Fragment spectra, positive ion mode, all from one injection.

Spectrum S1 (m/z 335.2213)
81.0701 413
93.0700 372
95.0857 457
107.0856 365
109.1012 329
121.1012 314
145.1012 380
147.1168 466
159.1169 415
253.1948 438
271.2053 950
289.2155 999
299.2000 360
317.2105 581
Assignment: Composition C20H31O4+; not identified further. tR 200 s.
Structure candidates for C20H30O4 [M+H]+, most likely first: Agathic acid, C=C1CCC2C(C)(C(=O)O)CCCC2(C)C1CCC(C)=CC(=O)O: 18%; CC1(C(=O)O)CCCC2(C)C3CCC4CC3(CCC12)CC4C(=O)O: 11%; C=CC1(C)CC(O)C2(CCC3C(C)(C(=O)O)CCCC3(C)C2=O)C1: 7%; other: 64%
Annotated peaks: 81.0701 C6H9+; 93.0700 C7H9+; 95.0857 C7H11+; 107.0856 C8H11+; 109.1012 C8H13+; 121.1012 C9H13+; 145.1012 C11H13+ (loss of C9H18O4); 147.1168 C11H15+ (loss of C9H16O4); 159.1169 C12H15+ (loss of C8H16O4); 253.1948 C19H25+ (loss of CH6O4); 271.2053 C19H27O+ (loss of CH2O2 + H2O); 289.2155 C19H29O2+ (loss of CH2O2); 299.2000 C20H27O2+ (loss of 2 H2O); 317.2105 C20H29O3+ (loss of H2O)

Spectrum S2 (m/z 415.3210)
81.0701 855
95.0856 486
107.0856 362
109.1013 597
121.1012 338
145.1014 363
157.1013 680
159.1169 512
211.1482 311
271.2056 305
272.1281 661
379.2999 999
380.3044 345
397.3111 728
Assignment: Composition C27H43O3+; not identified further. Class: Steroids and steroid derivatives. tR 202 s.
Annotated peaks: 81.0701 C6H9+; 95.0856 C7H11+; 107.0856 C8H11+; 109.1013 C8H13+; 121.1012 C9H13+; 145.1014 C11H13+; 157.1013 C12H13+; 159.1169 C12H15+; 211.1482 C16H19+; 271.2056 C19H27O+ (loss of C8H16O2); 379.2999 C27H39O+ (loss of 2 H2O); 397.3111 C27H41O2+ (loss of H2O)

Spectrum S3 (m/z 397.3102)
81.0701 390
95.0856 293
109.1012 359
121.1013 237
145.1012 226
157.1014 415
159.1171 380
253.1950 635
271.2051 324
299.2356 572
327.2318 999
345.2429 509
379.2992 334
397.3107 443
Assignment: Composition C27H41O2+; not identified further. tR 202 s.
Annotated peaks: 81.0701 C6H9+; 95.0856 C7H11+; 109.1012 C8H13+; 121.1013 C9H13+; 145.1012 C11H13+; 157.1014 C12H13+; 159.1171 C12H15+; 253.1950 C19H25+ (loss of C8H16O2); 271.2051 C19H27O+ (loss of C8H14O); 299.2356 C21H31O+ (loss of C6H10O); 327.2318 C22H31O2+ (loss of C5H10); 379.2992 C27H39O+ (loss of H2O); 397.3107 C27H41O2+ precursor

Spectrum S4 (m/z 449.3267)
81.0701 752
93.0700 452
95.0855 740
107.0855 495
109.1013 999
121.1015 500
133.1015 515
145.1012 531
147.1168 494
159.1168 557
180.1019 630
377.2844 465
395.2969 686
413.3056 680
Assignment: Level 4: C27H45O5+. tR 202 s.
Annotated peaks: 81.0701 C6H9+; 93.0700 C7H9+; 95.0855 C7H11+; 107.0855 C8H11+; 109.1013 C8H13+; 121.1015 C9H13+; 133.1015 C10H13+; 145.1012 C11H13+; 147.1168 C11H15+; 159.1168 C12H15+; 377.2844 C27H37O+ (loss of H8O4); 395.2969 C27H39O2+ (loss of 3 H2O); 413.3056 C27H41O3+ (loss of 2 H2O)

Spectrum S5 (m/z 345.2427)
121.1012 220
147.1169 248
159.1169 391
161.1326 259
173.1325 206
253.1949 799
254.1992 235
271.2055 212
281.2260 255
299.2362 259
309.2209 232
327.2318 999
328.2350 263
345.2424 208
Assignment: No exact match. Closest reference: a known compound, CC1(C(=O)O)CCCC2(C)C1CCC13CC(CCC21)C1(CO)OC31 ([M+H-H2O]+ 317.2111), shifted by +28.0313 (+C2H4). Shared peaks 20, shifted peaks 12. That gives C22H33O3+. The formula is firmer than the structure. tR 203 s.
Annotated peaks: 121.1012 C9H13+; 147.1169 C11H15+ (loss of C11H18O3); 159.1169 C12H15+ (loss of C10H18O3); 161.1326 C12H17+ (loss of C10H16O3); 173.1325 C13H17+ (loss of C9H16O3); 253.1949 C19H25+ (loss of C3H8O3); 271.2055 C19H27O+ (loss of C3H6O2); 281.2260 C21H29+ (loss of CH2O2 + H2O); 299.2362 C21H31O+ (loss of CH2O2); 309.2209 C22H29O+ (loss of 2 H2O); 327.2318 C22H31O2+ (loss of H2O); 345.2424 C22H33O3+ precursor

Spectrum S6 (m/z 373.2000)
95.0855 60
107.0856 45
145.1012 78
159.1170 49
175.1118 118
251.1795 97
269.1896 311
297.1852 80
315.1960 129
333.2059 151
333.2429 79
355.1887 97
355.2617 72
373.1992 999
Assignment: C20H30NaO5+; most likely C20H30O5 as [M+Na]+. No structure assigned. tR 203 s.
Annotated peaks: 95.0855 C7H11+; 107.0856 C8H11+; 145.1012 C11H13+; 159.1170 C12H15+; 175.1118 C12H15O+ (loss of C8H15NaO4); 251.1795 C19H23+ (loss of CH7NaO5); 297.1852 C20H25O2+ (loss of H5NaO3); 315.1960 C20H27O3+ (loss of H3NaO2); 355.1887 C20H28NaO4+ (loss of H2O); 373.1992 C20H30NaO5+ precursor

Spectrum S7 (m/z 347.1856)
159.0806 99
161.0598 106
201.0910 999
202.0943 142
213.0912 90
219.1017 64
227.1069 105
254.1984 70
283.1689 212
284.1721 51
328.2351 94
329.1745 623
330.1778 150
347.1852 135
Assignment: Composition C20H27O5+; not identified further. tR 204 s.
Annotated peaks: 159.0806 C11H11O+ (loss of C9H16O4); 161.0598 C10H9O2+ (loss of C10H18O3); 201.0910 C13H13O2+ (loss of C7H14O3); 213.0912 C14H13O2+ (loss of C6H14O3); 219.1017 C13H15O3+ (loss of C7H12O2); 227.1069 C15H15O2+ (loss of C5H12O3); 283.1689 C19H23O2+ (loss of CH2O2 + H2O); 329.1745 C20H25O4+ (loss of H2O); 347.1852 C20H27O5+ precursor

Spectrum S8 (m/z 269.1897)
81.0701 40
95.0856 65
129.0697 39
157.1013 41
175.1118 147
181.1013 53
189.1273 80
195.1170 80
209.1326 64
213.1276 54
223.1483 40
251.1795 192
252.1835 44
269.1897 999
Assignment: Composition C19H25O+; not identified further. tR 205 s.
Annotated peaks: 81.0701 C6H9+ (loss of C13H16O); 95.0856 C7H11+ (loss of C12H14O); 129.0697 C10H9+ (loss of C9H16O); 157.1013 C12H13+ (loss of C7H12O); 175.1118 C12H15O+ (loss of C7H10); 181.1013 C14H13+ (loss of C5H12O); 189.1273 C13H17O+ (loss of C6H8); 195.1170 C15H15+ (loss of C4H10O); 209.1326 C16H17+ (loss of C3H8O); 213.1276 C15H17O+ (loss of C4H8); 223.1483 C17H19+ (loss of C2H6O); 251.1795 C19H23+ (loss of H2O); 269.1897 C19H25O+ precursor

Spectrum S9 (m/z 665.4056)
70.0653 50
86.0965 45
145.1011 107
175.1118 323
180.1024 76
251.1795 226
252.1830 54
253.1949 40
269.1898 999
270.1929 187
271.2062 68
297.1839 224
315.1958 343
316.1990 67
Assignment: Composition C40H57O8+; not identified further. tR 205 s.
Annotated peaks: 145.1011 C11H13+; 175.1118 C12H15O+; 251.1795 C19H23+; 269.1898 C19H25O+; 271.2062 C19H27O+; 297.1839 C20H25O2+; 315.1958 C20H27O3+

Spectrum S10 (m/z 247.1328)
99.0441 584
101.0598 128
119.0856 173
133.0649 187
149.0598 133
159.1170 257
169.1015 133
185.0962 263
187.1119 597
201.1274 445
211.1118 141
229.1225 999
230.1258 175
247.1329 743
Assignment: Composition C15H19O3+; not identified further. tR 205 s.
Annotated peaks: 99.0441 C5H7O2+ (loss of C10H12O); 101.0598 C5H9O2+ (loss of C10H10O); 119.0856 C9H11+ (loss of C6H8O3); 133.0649 C9H9O+ (loss of C6H10O2); 149.0598 C9H9O2+ (loss of C6H10O); 159.1170 C12H15+ (loss of C3H4O3); 169.1015 C13H13+ (loss of C2H6O3); 185.0962 C13H13O+ (loss of C2H6O2); 187.1119 C13H15O+ (loss of C2H4O2); 201.1274 C14H17O+ (loss of CH2O2); 211.1118 C15H15O+ (loss of 2 H2O); 229.1225 C15H17O2+ (loss of H2O); 247.1329 C15H19O3+ precursor

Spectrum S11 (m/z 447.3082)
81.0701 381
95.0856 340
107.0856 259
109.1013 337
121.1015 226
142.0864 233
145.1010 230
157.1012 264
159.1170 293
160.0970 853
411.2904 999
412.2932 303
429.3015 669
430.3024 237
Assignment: Composition C27H43O5+; not identified further. tR 205 s.
Annotated peaks: 81.0701 C6H9+; 95.0856 C7H11+; 107.0856 C8H11+; 109.1013 C8H13+; 121.1015 C9H13+; 145.1010 C11H13+; 157.1012 C12H13+; 159.1170 C12H15+; 411.2904 C27H39O3+ (loss of 2 H2O); 429.3015 C27H41O4+ (loss of H2O)

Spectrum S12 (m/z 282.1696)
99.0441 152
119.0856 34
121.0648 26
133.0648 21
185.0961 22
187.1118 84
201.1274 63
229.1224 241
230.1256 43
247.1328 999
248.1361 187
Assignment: C15H24NO4+; most likely C15H20O4 as [M+NH4]+. No structure assigned. tR 205 s.
Annotated peaks: 99.0441 C5H7O2+ (loss of C10H17NO2); 187.1118 C13H15O+ (loss of C2H9NO3); 201.1274 C14H17O+ (loss of CH7NO3); 229.1224 C15H17O2+ (loss of 2 H2O + NH3); 247.1328 C15H19O3+ (loss of H2O + NH3)

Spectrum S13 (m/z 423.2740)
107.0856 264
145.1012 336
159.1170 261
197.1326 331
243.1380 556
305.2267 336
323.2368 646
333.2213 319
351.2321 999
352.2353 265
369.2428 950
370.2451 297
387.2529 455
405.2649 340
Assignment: C24H39O6+; most likely C24H38O6 as [M+H]+. No structure assigned. tR 206 s.
Structure candidates for C24H38O6 [M+H]+, most likely first: CC(CCC(=O)O)C1CCC2C3C(=O)C(O)C4CC(O)CCC4(C)C3CC(O)C12C: 9%; CC(CCC(=O)O)C1CCC2C3C(O)CC4CC(O)CCC4(C)C3C(=O)C(O)C12C: 8%; other: 83%
Annotated peaks: 107.0856 C8H11+; 145.1012 C11H13+; 159.1170 C12H15+; 197.1326 C15H17+; 305.2267 C23H29+ (loss of CH10O6); 323.2368 C23H31O+ (loss of CH8O5); 333.2213 C24H29O+ (loss of H10O5); 351.2321 C24H31O2+ (loss of H8O4); 369.2428 C24H33O3+ (loss of 3 H2O); 387.2529 C24H35O4+ (loss of 2 H2O); 405.2649 C24H37O5+ (loss of H2O)

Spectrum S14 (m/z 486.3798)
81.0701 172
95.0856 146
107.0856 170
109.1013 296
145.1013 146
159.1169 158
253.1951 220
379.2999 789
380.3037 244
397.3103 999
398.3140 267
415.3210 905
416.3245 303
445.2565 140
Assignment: C27H52NO6+; most likely C27H48O6 as [M+NH4]+. No structure assigned. Class: Steroids and steroid derivatives. tR 206 s.
Annotated peaks: 81.0701 C6H9+; 95.0856 C7H11+; 107.0856 C8H11+; 109.1013 C8H13+; 145.1013 C11H13+; 159.1169 C12H15+; 253.1951 C19H25+; 397.3103 C27H41O2+ (loss of H11NO4); 415.3210 C27H43O3+ (loss of H9NO3)

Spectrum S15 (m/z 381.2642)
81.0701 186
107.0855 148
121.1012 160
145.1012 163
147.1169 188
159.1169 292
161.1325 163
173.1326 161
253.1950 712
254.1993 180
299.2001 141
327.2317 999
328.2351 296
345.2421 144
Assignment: C22H37O5+; most likely C22H36O5 as [M+H]+. No structure assigned. tR 207 s.
Structure candidates for C22H36O5 [M+H]+, most likely first: Dinorhyocholic acid, CC(C(=O)O)C1CCC2C3C(O)C(O)C4CC(O)CCC4(C)C3CCC12C: 29%; Dinoravicholic acid, CC(C(=O)O)C1C(O)CC2C3C(O)CC4CC(O)CCC4(C)C3CCC21C: 7%; other: 64%
Annotated peaks: 81.0701 C6H9+; 107.0855 C8H11+; 121.1012 C9H13+; 145.1012 C11H13+; 147.1169 C11H15+; 159.1169 C12H15+; 161.1325 C12H17+; 173.1326 C13H17+; 253.1950 C19H25+ (loss of C3H12O5); 299.2001 C20H27O2+ (loss of C2H10O3); 327.2317 C22H31O2+ (loss of 3 H2O); 345.2421 C22H33O3+ (loss of 2 H2O)

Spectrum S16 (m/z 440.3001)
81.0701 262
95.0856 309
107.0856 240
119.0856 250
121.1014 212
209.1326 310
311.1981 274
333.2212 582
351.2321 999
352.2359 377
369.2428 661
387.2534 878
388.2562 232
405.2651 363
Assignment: C24H42NO6+; most likely C24H38O6 as [M+NH4]+. No structure assigned. tR 209 s.
Structure candidates for C24H38O6 [M+NH4]+, most likely first: CC(CCC(=O)O)C1CCC2C3C(=O)C(O)C4CC(O)CCC4(C)C3CC(O)C12C: 15%; CC(CCC(=O)O)C1CCC2C3C(O)CC4CC(=O)C(O)CC4(C)C3CC(O)C12C: 3%; other: 82%
Annotated peaks: 81.0701 C6H9+; 95.0856 C7H11+; 107.0856 C8H11+; 119.0856 C9H11+; 121.1014 C9H13+; 209.1326 C16H17+; 351.2321 C24H31O2+ (loss of H11NO4); 369.2428 C24H33O3+ (loss of H9NO3); 387.2534 C24H35O4+ (loss of 2 H2O + NH3); 405.2651 C24H37O5+ (loss of H2O + NH3)

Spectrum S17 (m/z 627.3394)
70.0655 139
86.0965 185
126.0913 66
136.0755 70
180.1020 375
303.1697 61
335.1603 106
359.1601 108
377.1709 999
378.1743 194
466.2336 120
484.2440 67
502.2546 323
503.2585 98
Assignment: C33H47N4O8+; most likely C33H46N4O8 as [M+H]+. No structure assigned. tR 209 s.
Annotated peaks: 70.0655 C4H8N+; 86.0965 C5H12N+; 126.0913 C7H12NO+; 136.0755 C8H10NO+; 180.1020 C10H14NO2+; 303.1697 C17H23N2O3+; 335.1603 C17H23N2O5+; 359.1601 C19H23N2O5+; 377.1709 C19H25N2O6+; 466.2336 C26H32N3O5+ (loss of C7H15NO3); 484.2440 C26H34N3O6+ (loss of C7H13NO2); 502.2546 C26H36N3O7+ (loss of C7H11NO)

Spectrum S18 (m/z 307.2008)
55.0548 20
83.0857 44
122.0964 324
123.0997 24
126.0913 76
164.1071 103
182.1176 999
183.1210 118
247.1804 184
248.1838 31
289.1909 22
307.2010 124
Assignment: Best ion formula, uncertain: C17H27N2O3+. tR 210 s.
Annotated peaks: 83.0857 C6H11+; 122.0964 C8H12N+ (loss of C9H15NO3); 126.0913 C7H12NO+ (loss of C10H15NO2); 164.1071 C10H14NO+ (loss of C7H13NO2); 182.1176 C10H16NO2+ (loss of C7H11NO); 247.1804 C15H23N2O+ (loss of C2H4O2); 307.2010 C17H27N2O3+ precursor

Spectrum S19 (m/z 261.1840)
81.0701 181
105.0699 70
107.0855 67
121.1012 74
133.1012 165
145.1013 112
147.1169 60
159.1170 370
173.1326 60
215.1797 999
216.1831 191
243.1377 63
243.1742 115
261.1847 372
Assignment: Composition C17H25O2+; not identified further. tR 211 s.
Annotated peaks: 81.0701 C6H9+ (loss of C11H16O2); 105.0699 C8H9+ (loss of C9H16O2); 107.0855 C8H11+ (loss of C9H14O2); 121.1012 C9H13+ (loss of C8H12O2); 133.1012 C10H13+ (loss of C7H12O2); 145.1013 C11H13+ (loss of C6H12O2); 147.1169 C11H15+ (loss of C6H10O2); 159.1170 C12H15+ (loss of C5H10O2); 173.1326 C13H17+ (loss of C4H8O2); 215.1797 C16H23+ (loss of CH2O2); 243.1742 C17H23O+ (loss of H2O); 261.1847 C17H25O2+ precursor

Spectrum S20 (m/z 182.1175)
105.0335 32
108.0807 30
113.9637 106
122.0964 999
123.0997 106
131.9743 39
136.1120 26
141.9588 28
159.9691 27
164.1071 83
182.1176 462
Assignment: C10H16NO2+; most likely C10H15NO2 as [M+H]+. No structure assigned. tR 211 s.
Structure candidates for C10H15NO2 [M+H]+, most likely first: 3-(2,4,5-trimethyl-1H-pyrrol-3-yl)propanoic acid, Cc1[nH]c(C)c(CCC(=O)O)c1C: 13%; 3-(3,4,5-trimethyl-1H-pyrrol-2-yl)propanoic acid, Cc1[nH]c(CCC(=O)O)c(C)c1C: 6%; other: 81%
Annotated peaks: 122.0964 C8H12N+ (loss of C2H4O2); 164.1071 C10H14NO+ (loss of H2O); 182.1176 C10H16NO2+ precursor

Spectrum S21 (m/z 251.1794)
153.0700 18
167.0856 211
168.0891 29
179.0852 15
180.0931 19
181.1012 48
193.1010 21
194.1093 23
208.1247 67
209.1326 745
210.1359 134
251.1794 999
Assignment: Composition C19H23+; not identified further. tR 212 s.
Annotated peaks: 167.0856 C13H11+ (loss of C6H12); 181.1012 C14H13+ (loss of C5H10); 209.1326 C16H17+ (loss of C3H6); 251.1794 C19H23+ precursor

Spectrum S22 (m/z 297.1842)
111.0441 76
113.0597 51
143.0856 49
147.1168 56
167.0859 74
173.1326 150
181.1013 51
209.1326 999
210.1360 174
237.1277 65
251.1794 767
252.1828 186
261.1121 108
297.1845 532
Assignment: Composition C20H25O2+; not identified further. tR 213 s.
Annotated peaks: 111.0441 C6H7O2+ (loss of C14H18); 113.0597 C6H9O2+ (loss of C14H16); 143.0856 C11H11+ (loss of C9H14O2); 147.1168 C11H15+ (loss of C9H10O2); 167.0859 C13H11+ (loss of C7H14O2); 173.1326 C13H17+ (loss of C7H8O2); 181.1013 C14H13+ (loss of C6H12O2); 209.1326 C16H17+ (loss of C4H8O2); 237.1277 C17H17O+ (loss of C3H8O); 251.1794 C19H23+ (loss of CH2O2); 297.1845 C20H25O2+ precursor

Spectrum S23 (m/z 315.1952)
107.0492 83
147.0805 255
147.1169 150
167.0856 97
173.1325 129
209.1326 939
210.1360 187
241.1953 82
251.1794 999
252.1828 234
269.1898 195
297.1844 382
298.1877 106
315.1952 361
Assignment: Composition C20H27O3+; not identified further. tR 213 s.
Annotated peaks: 107.0492 C7H7O+; 147.0805 C10H11O+ (loss of C10H16O2); 147.1169 C11H15+ (loss of C9H12O3); 167.0856 C13H11+ (loss of C7H16O3); 173.1325 C13H17+ (loss of C7H10O3); 209.1326 C16H17+ (loss of C4H10O3); 241.1953 C18H25+ (loss of C2H2O3); 251.1794 C19H23+ (loss of CH2O2 + H2O); 269.1898 C19H25O+ (loss of CH2O2); 297.1844 C20H25O2+ (loss of H2O); 315.1952 C20H27O3+ precursor

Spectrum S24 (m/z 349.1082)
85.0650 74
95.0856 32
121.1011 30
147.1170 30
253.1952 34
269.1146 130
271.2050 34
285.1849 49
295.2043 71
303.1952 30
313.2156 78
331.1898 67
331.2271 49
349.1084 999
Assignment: C16H22NaO5S+; most likely C16H22O5S as [M+Na]+. No structure assigned. tR 214 s.
Annotated peaks: 85.0650 C5H9O+; 95.0856 C7H11+; 121.1011 C9H13+; 147.1170 C11H15+; 269.1146 C15H18NaO3+ (loss of CH4O2S); 349.1084 C16H22NaO5S+ precursor

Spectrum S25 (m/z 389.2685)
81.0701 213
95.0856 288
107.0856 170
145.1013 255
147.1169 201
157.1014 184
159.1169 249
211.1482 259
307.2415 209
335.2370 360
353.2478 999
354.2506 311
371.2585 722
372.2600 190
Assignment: Composition C24H37O4+; not identified further. Class: Steroids and steroid derivatives. tR 214 s.
Annotated peaks: 81.0701 C6H9+; 95.0856 C7H11+; 107.0856 C8H11+; 145.1013 C11H13+; 147.1169 C11H15+; 157.1014 C12H13+; 159.1169 C12H15+; 211.1482 C16H19+ (loss of C8H18O4); 307.2415 C23H31+ (loss of CH6O4); 335.2370 C24H31O+ (loss of 3 H2O); 353.2478 C24H33O2+ (loss of 2 H2O); 371.2585 C24H35O3+ (loss of H2O)

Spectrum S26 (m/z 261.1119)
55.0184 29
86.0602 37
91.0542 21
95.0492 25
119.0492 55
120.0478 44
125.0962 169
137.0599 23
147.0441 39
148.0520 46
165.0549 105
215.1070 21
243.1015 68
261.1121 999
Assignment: Composition C15H17O4+; not identified further. tR 215 s.
Annotated peaks: 55.0184 C3H3O+; 91.0542 C7H7+ (loss of C8H10O4); 95.0492 C6H7O+ (loss of C9H10O3); 119.0492 C8H7O+ (loss of C7H10O3); 125.0962 C8H13O+ (loss of C7H4O3); 137.0599 C8H9O2+ (loss of C7H8O2); 147.0441 C9H7O2+ (loss of C6H10O2); 148.0520 C9H8O2+•; 165.0549 C9H9O3+ (loss of C6H8O); 215.1070 C14H15O2+ (loss of CH2O2); 243.1015 C15H15O3+ (loss of H2O); 261.1121 C15H17O4+ precursor

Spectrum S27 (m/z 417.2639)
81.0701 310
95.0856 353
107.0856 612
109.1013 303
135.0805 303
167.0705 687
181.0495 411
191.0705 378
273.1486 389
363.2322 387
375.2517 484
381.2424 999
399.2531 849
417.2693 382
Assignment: Composition C25H37O5+; not identified further. tR 216 s.
Annotated peaks: 81.0701 C6H9+; 95.0856 C7H11+; 107.0856 C8H11+; 109.1013 C8H13+; 135.0805 C9H11O+; 167.0705 C9H11O3+; 181.0495 C9H9O4+; 191.0705 C11H11O3+; 273.1486 C17H21O3+ (loss of C8H16O2); 363.2322 C25H31O2+ (loss of 3 H2O); 375.2517 C23H35O4+ (loss of C2H2O); 381.2424 C25H33O3+ (loss of 2 H2O); 399.2531 C25H35O4+ (loss of H2O)

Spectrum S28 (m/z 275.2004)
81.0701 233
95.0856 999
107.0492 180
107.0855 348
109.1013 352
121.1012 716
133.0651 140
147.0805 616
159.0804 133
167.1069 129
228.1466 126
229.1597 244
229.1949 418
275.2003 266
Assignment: Composition C18H27O2+; not identified further. tR 218 s.
Annotated peaks: 81.0701 C6H9+ (loss of C12H18O2); 95.0856 C7H11+ (loss of C11H16O2); 107.0492 C7H7O+ (loss of C11H20O); 107.0855 C8H11+ (loss of C10H16O2); 109.1013 C8H13+ (loss of C10H14O2); 121.1012 C9H13+ (loss of C9H14O2); 133.0651 C9H9O+ (loss of C9H18O); 147.0805 C10H11O+ (loss of C8H16O); 159.0804 C11H11O+ (loss of C7H16O); 167.1069 C10H15O2+ (loss of C8H12); 229.1597 C16H21O+ (loss of C2H6O); 229.1949 C17H25+ (loss of CH2O2); 275.2003 C18H27O2+ precursor

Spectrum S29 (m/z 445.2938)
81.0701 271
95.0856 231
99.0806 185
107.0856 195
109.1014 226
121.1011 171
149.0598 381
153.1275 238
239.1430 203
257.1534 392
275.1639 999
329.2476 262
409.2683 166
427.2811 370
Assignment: Composition C27H41O5+; not identified further. tR 219 s.
Annotated peaks: 81.0701 C6H9+; 95.0856 C7H11+; 99.0806 C6H11O+; 107.0856 C8H11+; 109.1014 C8H13+; 121.1011 C9H13+; 149.0598 C9H9O2+; 153.1275 C10H17O+; 239.1430 C17H19O+; 257.1534 C17H21O2+ (loss of C10H20O3); 275.1639 C17H23O3+ (loss of C10H18O2); 329.2476 C22H33O2+ (loss of C5H8O3)

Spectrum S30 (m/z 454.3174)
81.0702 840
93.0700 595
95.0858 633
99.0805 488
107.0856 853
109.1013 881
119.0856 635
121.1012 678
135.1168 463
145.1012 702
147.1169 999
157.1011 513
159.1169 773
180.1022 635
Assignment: Best ion formula, uncertain: C25H44NO6+. tR 220 s.
Annotated peaks: 81.0702 C6H9+; 93.0700 C7H9+; 95.0858 C7H11+; 99.0805 C6H11O+; 107.0856 C8H11+; 109.1013 C8H13+; 119.0856 C9H11+; 121.1012 C9H13+; 135.1168 C10H15+; 145.1012 C11H13+; 147.1169 C11H15+; 157.1011 C12H13+; 159.1169 C12H15+; 180.1022 C10H14NO2+

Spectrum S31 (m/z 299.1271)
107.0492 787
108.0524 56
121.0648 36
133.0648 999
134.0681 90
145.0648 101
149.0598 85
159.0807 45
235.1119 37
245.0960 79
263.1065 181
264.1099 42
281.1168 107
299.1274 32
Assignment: C18H18O4, seen as [M+H]+. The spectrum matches Enterolactone, O=C1OCC(Cc2cccc(O)c2)C1Cc1cccc(O)c1 (MSI level 2). tR 220 s.
Annotated peaks: 107.0492 C7H7O+ (piece *Cc1cccc(O)c1); 121.0648 C8H9O+ (loss of C10H10O3); 133.0648 C9H9O+ (loss of C9H10O3); 145.0648 C10H9O+ (loss of C8H10O3); 149.0598 C9H9O2+ (loss of C9H10O2); 159.0807 C11H11O+ (loss of C7H8O3); 235.1119 C17H15O+ (loss of CH2O2 + H2O); 245.0960 C18H13O+ (loss of 3 H2O); 263.1065 C18H15O2+ (loss of 2 H2O); 281.1168 C18H17O3+ (loss of H2O); 299.1274 C18H19O4+ precursor

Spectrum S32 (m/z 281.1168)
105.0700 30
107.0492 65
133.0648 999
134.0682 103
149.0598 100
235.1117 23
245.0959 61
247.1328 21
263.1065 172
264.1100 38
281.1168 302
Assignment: Composition C18H17O3+; not identified further. tR 220 s.
Annotated peaks: 107.0492 C7H7O+ (loss of C11H10O2); 133.0648 C9H9O+ (loss of C9H8O2); 149.0598 C9H9O2+ (loss of C9H8O); 245.0959 C18H13O+ (loss of 2 H2O); 263.1065 C18H15O2+ (loss of H2O); 281.1168 C18H17O3+ precursor

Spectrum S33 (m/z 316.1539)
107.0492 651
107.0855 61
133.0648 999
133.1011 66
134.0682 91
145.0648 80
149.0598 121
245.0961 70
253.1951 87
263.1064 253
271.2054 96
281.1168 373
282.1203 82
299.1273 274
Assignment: [M+NH4]+ of C18H18O4. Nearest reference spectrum Enterolactone, O=C1OCC(Cc2cccc(O)c2)C1Cc1cccc(O)c1; the fit is partial, so an isomer is as likely. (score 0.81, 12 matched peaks). tR 221 s.
Annotated peaks: 107.0492 C7H7O+; 133.0648 C9H9O+ (loss of C9H13NO3); 145.0648 C10H9O+ (loss of C8H13NO3); 149.0598 C9H9O2+ (loss of C9H13NO2); 245.0961 C18H13O+ (loss of H9NO3); 263.1064 C18H15O2+ (loss of 2 H2O + NH3); 281.1168 C18H17O3+ (loss of H2O + NH3); 299.1273 C18H19O4+ (loss of NH3)

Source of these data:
Organism or sample type: Rattus norvegicus
Acquired on: Q Exactive
Study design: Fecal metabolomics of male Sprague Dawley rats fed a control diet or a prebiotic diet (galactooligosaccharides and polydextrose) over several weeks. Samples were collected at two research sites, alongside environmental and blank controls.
Material: feces
Project: ONR RatStudy
Accession: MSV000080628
